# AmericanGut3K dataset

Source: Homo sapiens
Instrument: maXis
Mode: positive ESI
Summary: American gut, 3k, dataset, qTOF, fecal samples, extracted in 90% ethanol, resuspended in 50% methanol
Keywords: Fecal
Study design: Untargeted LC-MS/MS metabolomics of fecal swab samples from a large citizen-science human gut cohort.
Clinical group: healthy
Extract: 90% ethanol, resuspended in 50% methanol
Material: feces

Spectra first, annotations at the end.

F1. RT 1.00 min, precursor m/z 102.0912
84.0796;14 "C5H10N+ (H2O lost)"
86.0692;5
88.0230;5
102.0916;100 "precursor"
F2. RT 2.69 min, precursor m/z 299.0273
83.0882;8
93.0330;12 "C6H5O+"
116.0297;15
120.0449;22 "C7H6NO+ (C3H5N3O2S2 lost)"
136.0408;33
142.0760;11
148.0512;28
151.0443;12 "C8H9NS+•"
165.1181;7
184.0063;84 "C7H6NO3S+ (C3H5N3S lost)"
187.0629;7
191.0352;7
193.0599;8 "C9H9N2O3+ (CH2N2S2 lost)"
223.1043;9
234.0766;6
276.9016;7
288.0751;7
299.0249;100 "precursor"
F3. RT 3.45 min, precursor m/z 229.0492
85.0638;2
95.0858;1
128.0622;3 "C10H8+•"
139.0339;1
155.0541;3
157.0645;16 "C11H9O+ (C2O3 lost)"
158.0672;1
172.0515;1
173.0601;2 "C11H9O2+ (C2O2 lost)"
174.0649;1
183.0426;2 "C12H7O2+ (CH2O2 lost)"
184.0526;1
185.0561;3
186.0610;1
186.9612;2
195.0668;1
200.0466;1
229.0497;100 "precursor"
F4. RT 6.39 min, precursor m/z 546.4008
85.1002;9 "C6H13+"
89.0581;34
121.0654;26 "C8H9O+"
127.1508;9
133.0855;36
165.0904;31 "C10H13O2+"
231.2094;16 "C17H27+"
247.2027;11
291.2345;29
292.2315;9
335.2591;11
403.2343;11
417.2129;8
451.2351;9
465.2506;10
529.3744;55 "C29H53O8+ (NH3 lost)"
530.3787;26
546.4011;100 "precursor"

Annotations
F1 (102.0912): Composition C5H12NO+; not identified further.
F2 (299.0273): C10H11N4O3S2+; most likely C10H10N4O3S2 as [M+H]+. No structure assigned. Estimated probability 0.92.
Chance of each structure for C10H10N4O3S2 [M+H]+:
  Cc1nnc(NS(=O)(=O)c2ccc(NC=O)cc2)s1 (in silico) 0.22
  none of these 0.78
F3 (229.0492): C13H9O4+; most likely C13H8O4 as [M+H]+. No structure assigned.
Chance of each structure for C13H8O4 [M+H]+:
  Urolithin, O=c1oc2cc(O)ccc2c2ccc(O)cc12 0.35
  none of these 0.65
F4 (546.4008): C29H56NO8+; most likely C29H52O8 as [M+NH4]+. No structure assigned. Estimated probability 0.98.
Chance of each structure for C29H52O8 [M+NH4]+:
  CCCCCCCCCc1ccc(OCCOCCOCCOCCOCCOCCOCCO)cc1 0.44
  CCCCCCC(C)(C)c1ccc(OCCOCCOCCOCCOCCOCCOCCO)cc1 0.16
  none of these 0.40
